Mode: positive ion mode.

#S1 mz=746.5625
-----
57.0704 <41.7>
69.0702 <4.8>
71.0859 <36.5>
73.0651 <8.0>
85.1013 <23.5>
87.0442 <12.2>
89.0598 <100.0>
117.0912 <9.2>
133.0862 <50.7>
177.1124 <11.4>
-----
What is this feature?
Main product ions: 133.0862 C6H13O3+, 89.0598 C4H9O2+, 87.0442 C4H7O2+, 85.1013 C6H13+, 71.0859 C5H11+, 57.0704 C4H9+. Likely formula C37H76O13 ([M+NH4]+, ion C37H80NO13+). RT 359 s.
Chance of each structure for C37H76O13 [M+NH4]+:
  CCCCCCCCCCCCCOCCOCCOCCOCCOCCOCCOCCOCCOCCOCCOCCOCCO: 30%
  CC(C)CCCCCCCCCCOCCOCCOCCOCCOCCOCCOCCOCCOCCOCCOCCOCCO: 6%
  not listed: 64%

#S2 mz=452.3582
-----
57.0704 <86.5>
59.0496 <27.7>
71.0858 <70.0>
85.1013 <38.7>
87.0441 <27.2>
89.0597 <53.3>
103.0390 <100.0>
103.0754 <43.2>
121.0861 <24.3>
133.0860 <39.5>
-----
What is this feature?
Fragments: 103.0390 C4H7O3+, 89.0597 C4H9O2+, 71.0858 C5H11+, 57.0704 C4H9+. Likely formula C23H46O7 ([M+NH4]+, ion C23H50NO7+). Likely class: Carboxylic acids and derivatives. RT 360 s.
Chance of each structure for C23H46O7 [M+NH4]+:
  CCCCCCCCCCCCCOCCOCCOCCOCCOCC(=O)O: 30%
  CCCCCCCCCCCCCOC(=O)COCCOCCOCCOCCO: 18%
  not listed: 52%

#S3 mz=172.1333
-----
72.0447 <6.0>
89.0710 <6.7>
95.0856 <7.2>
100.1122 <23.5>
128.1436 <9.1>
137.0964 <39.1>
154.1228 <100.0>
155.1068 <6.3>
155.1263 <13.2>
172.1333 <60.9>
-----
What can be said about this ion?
Neutral losses: H3N (ammonia) to 155.1068, H2O (water) to 154.1228. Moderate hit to gabapentin, NCC1(CC(=O)O)CCCCC1; C9H17NO2 as [M+H]+. The formula is firmer than the structure. RT 360 s.

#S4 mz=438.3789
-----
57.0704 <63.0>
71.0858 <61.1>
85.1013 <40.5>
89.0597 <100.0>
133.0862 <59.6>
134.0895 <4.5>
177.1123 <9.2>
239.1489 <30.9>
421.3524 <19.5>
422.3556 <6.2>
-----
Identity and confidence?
Likely formula C23H48O6 ([M+NH4]+, ion C23H52NO6+). RT 361 s.
Chance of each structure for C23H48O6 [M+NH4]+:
  2-[2-[2-[2-(2-tridecoxyethoxy)ethoxy]ethoxy]ethoxy]ethanol, CCCCCCCCCCCCCOCCOCCOCCOCCOCCO: 30%
  not listed: 70%

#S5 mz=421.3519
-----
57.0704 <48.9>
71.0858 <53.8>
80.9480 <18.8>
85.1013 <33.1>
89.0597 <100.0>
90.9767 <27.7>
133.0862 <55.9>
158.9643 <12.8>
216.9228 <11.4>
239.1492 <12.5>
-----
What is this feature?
Likely formula C23H48O6 ([M+H]+, ion C23H49O6+). RT 365 s.
Chance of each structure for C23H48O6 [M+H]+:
  2-[2-[2-[2-(2-tridecoxyethoxy)ethoxy]ethoxy]ethoxy]ethanol, CCCCCCCCCCCCCOCCOCCOCCOCCOCCO: 48%
  not listed: 52%

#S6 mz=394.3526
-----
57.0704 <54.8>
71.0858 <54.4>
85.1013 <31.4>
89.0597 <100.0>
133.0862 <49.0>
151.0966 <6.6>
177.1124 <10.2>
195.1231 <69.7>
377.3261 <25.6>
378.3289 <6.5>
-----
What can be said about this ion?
Likely formula C21H44O5 ([M+NH4]+, ion C21H48NO5+). Likely class: Organooxygen compounds. RT 370 s.
Chance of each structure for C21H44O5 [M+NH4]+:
  2-[2-[2-(2-tridecoxyethoxy)ethoxy]ethoxy]ethanol, CCCCCCCCCCCCCOCCOCCOCCOCCO: 30%
  2-[2-[2-[2-(11-methyldodecoxy)ethoxy]ethoxy]ethoxy]ethanol, CC(C)CCCCCCCCCCOCCOCCOCCOCCO: 5%
  not listed: 65%

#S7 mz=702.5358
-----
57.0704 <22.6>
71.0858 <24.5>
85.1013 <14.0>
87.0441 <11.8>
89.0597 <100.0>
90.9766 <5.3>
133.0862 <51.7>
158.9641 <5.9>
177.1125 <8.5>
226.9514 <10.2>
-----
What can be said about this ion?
Likely formula C35H72O12 ([M+NH4]+, ion C35H76NO12+). RT 372 s.
Chance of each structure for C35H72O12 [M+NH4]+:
  CCCCCCCCCCCCCOCCOCCOCCOCCOCCOCCOCCOCCOCCOCCOCCO: 30%
  CC(C)CCCCCCCCCCOCCOCCOCCOCCOCCOCCOCCOCCOCCOCCOCCO: 8%
  not listed: 62%

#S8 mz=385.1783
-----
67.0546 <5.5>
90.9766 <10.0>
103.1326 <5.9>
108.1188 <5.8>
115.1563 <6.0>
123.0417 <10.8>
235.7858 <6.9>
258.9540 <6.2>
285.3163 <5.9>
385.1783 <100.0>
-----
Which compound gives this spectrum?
No annotation. RT 374 s.

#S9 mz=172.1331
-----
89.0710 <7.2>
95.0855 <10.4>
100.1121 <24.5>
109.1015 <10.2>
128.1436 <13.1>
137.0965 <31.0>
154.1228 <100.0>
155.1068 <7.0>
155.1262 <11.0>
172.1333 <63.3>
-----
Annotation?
Fragment formulas: 155.1068 C9H15O2+, 154.1228 C9H16NO+, 137.0965 C9H13O+, 109.1015 C8H13+, 95.0855 C7H11+. Formula C9H17NO2, ion [M+H]+. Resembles gabapentin (NCC1(CC(=O)O)CCCCC1) but not peak for peak; possibly an isomer. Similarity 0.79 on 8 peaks. RT 375 s.

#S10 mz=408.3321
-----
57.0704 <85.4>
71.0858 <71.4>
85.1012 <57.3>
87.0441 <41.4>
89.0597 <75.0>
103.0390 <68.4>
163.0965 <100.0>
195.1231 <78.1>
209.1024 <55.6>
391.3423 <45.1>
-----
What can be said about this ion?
Main product ions: 195.1231 C8H19O5+, 163.0965 C7H15O4+, 57.0704 C4H9+. Likely formula C21H42O6 ([M+NH4]+, ion C21H46NO6+). Likely class: Carboxylic acids and derivatives. RT 375 s.
Chance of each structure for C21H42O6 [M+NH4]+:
  2-[2-[2-(2-tridecoxyethoxy)ethoxy]ethoxy]acetic acid, CCCCCCCCCCCCCOCCOCCOCCOCC(=O)O: 30%
  not listed: 70%

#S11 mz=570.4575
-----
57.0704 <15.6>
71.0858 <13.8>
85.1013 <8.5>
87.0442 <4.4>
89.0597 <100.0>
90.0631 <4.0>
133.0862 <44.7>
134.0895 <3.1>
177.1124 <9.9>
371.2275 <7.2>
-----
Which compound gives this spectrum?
Likely formula C29H60O9 ([M+NH4]+, ion C29H64NO9+). RT 377 s.
Chance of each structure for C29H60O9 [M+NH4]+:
  CCCCCCCCCCCC(C)OCCOCCOCCOCCOCCOCCOCCOCCO: 26%
  CCCCCCCCCCCCCOCCOCCOCCOCCOCCOCCOCCOCCO: 14%
  CCCCCCCCCCC(CC)OCCOCCOCCOCCOCCOCCOCCOCCO (in silico): 4%
  CCCCCCC(CCCCCC)OCCOCCOCCOCCOCCOCCOCCOCCO (in silico): 3%
  not listed: 53%

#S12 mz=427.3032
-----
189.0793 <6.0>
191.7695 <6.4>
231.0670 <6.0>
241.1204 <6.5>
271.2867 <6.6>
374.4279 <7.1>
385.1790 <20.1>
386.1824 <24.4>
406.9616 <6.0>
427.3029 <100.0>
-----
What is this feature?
Unknown. RT 378 s.

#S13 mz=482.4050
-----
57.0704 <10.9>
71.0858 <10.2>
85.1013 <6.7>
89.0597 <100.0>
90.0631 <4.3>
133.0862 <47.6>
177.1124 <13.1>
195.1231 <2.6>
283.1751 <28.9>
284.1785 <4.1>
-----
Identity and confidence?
Likely formula C25H52O7 ([M+NH4]+, ion C25H56NO7+). RT 380 s.
Chance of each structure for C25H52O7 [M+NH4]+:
  CCCCCCCCCCCCCOCCOCCOCCOCCOCCOCCO: 28%
  CCCCCCCCCCCC(C)OCCOCCOCCOCCOCCOCCO (in silico): 6%
  not listed: 66%

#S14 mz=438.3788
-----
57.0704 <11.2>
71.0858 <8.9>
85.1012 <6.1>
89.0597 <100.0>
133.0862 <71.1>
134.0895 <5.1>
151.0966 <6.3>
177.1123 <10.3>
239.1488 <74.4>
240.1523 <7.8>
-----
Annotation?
Likely formula C23H48O6 ([M+NH4]+, ion C23H52NO6+). RT 382 s.
Chance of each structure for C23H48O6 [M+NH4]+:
  2-[2-[2-[2-(2-tridecoxyethoxy)ethoxy]ethoxy]ethoxy]ethanol, CCCCCCCCCCCCCOCCOCCOCCOCCOCCO: 13%
  CCCCCCCCCCCC(C)OCCOCCOCCOCCOCCO (in silico): 8%
  CCCCCCCC(CCCCC)OCCOCCOCCOCCOCCO: 3%
  not listed: 76%

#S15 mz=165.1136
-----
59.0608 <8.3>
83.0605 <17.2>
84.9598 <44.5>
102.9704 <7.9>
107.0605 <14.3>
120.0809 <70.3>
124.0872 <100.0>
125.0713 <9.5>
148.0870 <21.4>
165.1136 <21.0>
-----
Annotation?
The ion is C8H13N4+. RT 384 s.

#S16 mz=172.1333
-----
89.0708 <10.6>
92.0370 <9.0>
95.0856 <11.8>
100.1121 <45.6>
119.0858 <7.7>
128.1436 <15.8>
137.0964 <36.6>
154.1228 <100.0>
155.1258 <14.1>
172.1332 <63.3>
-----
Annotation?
[M+H]+ of C9H17NO2. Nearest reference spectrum gabapentin, NCC1(CC(=O)O)CCCCC1; the fit is partial, so an isomer is as likely. RT 387 s.

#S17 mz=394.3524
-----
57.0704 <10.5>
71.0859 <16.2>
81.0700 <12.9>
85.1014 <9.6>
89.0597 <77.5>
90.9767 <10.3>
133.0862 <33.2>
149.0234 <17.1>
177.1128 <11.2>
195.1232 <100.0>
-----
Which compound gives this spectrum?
Likely formula C21H44O5 ([M+NH4]+, ion C21H48NO5+). RT 391 s.
Chance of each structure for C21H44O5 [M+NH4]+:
  2-[2-[2-(2-tridecoxyethoxy)ethoxy]ethoxy]ethanol, CCCCCCCCCCCCCOCCOCCOCCOCCO: 13%
  2-[2-[2-(2-tridecan-7-yloxyethoxy)ethoxy]ethoxy]ethanol, CCCCCCC(CCCCCC)OCCOCCOCCOCCO: 6%
  CCCCCCCCCCCC(C)OCCOCCOCCOCCO (in silico): 4%
  not listed: 77%

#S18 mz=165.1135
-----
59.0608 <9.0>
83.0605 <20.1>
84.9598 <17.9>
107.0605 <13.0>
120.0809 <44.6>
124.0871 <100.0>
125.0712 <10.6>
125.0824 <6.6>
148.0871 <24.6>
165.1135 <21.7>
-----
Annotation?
Assigned ions: 148.0871 C8H10N3+, 124.0871 C6H10N3+. The ion is C8H13N4+. RT 394 s.

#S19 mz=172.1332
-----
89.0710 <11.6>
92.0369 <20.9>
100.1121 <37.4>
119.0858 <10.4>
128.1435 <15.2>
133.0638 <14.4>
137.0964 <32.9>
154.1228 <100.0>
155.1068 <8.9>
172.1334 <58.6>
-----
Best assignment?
C9H17NO2, [M+H]+: gabapentin or an isomer (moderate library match). NCC1(CC(=O)O)CCCCC1. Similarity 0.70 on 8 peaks. RT 398 s.

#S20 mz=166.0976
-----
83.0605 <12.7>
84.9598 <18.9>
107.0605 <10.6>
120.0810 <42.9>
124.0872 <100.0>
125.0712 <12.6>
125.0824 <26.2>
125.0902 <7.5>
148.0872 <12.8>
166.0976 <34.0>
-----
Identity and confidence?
Fragment formulas: 148.0872 C8H10N3+, 124.0872 C6H10N3+, 83.0605 C4H7N2+. Likely formula C8H11N3O ([M+H]+, ion C8H12N3O+). RT 399 s.
Chance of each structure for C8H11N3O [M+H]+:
  N-(2,5-dimethylpyrimidin-4-yl)acetamide, CC(=O)Nc1nc(C)ncc1C (in silico): 9%
  CC(=O)Nc1cnc(C)nc1C (in silico): 4%
  CC(=O)Nc1nc(C)cnc1C (in silico): 4%
  not listed: 83%

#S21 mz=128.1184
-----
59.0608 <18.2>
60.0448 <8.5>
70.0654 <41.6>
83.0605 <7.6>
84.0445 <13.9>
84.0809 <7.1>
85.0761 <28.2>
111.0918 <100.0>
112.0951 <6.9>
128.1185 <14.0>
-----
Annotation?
The ion is C6H14N3+. RT 402 s.
Chance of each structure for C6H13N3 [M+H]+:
  2-(2-methyl-4,5-dihydroimidazol-1-yl)ethanamine, CC1=NCCN1CCN: 10%
  not listed: 90%

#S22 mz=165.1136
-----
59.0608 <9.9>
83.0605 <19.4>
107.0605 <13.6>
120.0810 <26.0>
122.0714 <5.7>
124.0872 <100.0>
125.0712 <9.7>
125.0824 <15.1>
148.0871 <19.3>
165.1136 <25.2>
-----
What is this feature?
The ion is C8H13N4+. RT 406 s.

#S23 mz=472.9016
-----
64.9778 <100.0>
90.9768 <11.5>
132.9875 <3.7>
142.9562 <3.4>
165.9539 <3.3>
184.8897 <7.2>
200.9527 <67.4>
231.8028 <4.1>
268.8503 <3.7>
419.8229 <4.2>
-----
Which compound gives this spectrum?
Unassigned. RT 407 s.

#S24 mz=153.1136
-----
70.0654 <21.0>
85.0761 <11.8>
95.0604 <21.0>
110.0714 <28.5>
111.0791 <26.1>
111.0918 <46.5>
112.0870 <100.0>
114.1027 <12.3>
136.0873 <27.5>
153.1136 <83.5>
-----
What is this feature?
The ion is C7H13N4+. RT 412 s.

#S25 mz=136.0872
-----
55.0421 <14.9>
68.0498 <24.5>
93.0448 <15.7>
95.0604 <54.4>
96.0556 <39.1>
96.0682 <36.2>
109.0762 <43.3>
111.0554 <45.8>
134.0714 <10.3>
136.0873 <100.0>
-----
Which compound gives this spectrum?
The ion is C7H10N3+. RT 415 s.

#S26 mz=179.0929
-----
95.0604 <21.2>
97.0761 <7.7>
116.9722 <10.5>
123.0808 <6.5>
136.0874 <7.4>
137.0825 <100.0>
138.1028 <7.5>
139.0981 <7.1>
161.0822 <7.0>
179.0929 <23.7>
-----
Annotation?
The ion is C8H11N4O+. RT 417 s.

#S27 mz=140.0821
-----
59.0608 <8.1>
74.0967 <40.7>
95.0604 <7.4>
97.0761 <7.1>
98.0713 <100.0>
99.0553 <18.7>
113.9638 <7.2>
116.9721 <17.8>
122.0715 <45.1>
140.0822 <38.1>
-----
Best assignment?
Likely formula C6H9N3O ([M+H]+, ion C6H10N3O+). RT 420 s.

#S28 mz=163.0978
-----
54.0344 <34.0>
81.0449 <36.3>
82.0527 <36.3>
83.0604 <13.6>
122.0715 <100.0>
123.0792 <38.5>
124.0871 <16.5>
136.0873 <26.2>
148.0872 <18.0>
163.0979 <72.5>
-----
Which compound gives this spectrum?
The ion is C8H11N4+. RT 421 s.

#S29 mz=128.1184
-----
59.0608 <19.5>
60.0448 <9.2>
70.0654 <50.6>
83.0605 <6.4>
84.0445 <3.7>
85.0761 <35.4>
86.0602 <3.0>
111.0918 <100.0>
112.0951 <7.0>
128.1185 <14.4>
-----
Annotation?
The ion is C6H14N3+. RT 423 s.
Chance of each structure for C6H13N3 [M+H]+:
  2-(2-methyl-4,5-dihydroimidazol-1-yl)ethanamine, CC1=NCCN1CCN: 10%
  not listed: 90%

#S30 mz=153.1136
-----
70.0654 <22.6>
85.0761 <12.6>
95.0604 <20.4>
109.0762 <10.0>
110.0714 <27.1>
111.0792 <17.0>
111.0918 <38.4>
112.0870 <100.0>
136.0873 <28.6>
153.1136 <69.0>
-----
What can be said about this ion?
Assigned ions: 136.0873 C7H10N3+, 112.0870 C5H10N3+, 111.0918 C6H11N2+, 110.0714 C5H8N3+. The ion is C7H13N4+. RT 424 s.

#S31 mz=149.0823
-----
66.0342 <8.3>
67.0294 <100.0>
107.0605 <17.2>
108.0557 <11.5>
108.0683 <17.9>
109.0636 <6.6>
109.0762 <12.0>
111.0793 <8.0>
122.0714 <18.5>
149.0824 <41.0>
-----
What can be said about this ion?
The ion is C7H9N4+. RT 425 s.

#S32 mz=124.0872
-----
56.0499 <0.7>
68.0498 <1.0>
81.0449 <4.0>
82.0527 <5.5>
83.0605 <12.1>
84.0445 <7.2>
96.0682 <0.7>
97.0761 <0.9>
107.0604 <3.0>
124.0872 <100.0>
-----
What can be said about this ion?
The ion is C6H10N3+. RT 425 s.

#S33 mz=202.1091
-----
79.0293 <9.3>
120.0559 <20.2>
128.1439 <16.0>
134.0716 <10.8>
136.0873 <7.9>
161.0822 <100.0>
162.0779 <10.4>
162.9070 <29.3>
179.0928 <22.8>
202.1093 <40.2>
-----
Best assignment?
The ion is C10H12N5+. RT 425 s.

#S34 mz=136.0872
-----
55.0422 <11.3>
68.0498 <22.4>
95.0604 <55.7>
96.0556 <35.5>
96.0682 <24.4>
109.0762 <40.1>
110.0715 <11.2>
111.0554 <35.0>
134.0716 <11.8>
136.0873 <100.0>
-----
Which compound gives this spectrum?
Peaks explained: 109.0762 C6H9N2+, 95.0604 C5H7N2+. The ion is C7H10N3+. RT 426 s.

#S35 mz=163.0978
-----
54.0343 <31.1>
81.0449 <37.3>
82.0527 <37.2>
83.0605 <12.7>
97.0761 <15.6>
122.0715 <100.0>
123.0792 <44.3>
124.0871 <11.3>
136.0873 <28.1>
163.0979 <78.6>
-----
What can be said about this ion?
The ion is C8H11N4+. RT 432 s.

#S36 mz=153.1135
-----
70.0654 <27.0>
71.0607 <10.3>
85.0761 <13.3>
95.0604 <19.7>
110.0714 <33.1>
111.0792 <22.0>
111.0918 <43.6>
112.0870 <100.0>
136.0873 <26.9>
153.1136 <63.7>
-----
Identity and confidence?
The ion is C7H13N4+. RT 434 s.

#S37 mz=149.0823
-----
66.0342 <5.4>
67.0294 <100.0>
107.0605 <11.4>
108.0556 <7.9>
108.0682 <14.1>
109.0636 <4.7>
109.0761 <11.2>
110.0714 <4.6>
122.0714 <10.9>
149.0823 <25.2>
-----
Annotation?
The ion is C7H9N4+. RT 435 s.

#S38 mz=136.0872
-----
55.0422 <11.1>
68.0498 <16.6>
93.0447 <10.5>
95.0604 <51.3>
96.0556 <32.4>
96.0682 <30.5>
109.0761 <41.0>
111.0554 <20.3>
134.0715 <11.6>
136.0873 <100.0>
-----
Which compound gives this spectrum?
The ion is C7H10N3+. RT 436 s.
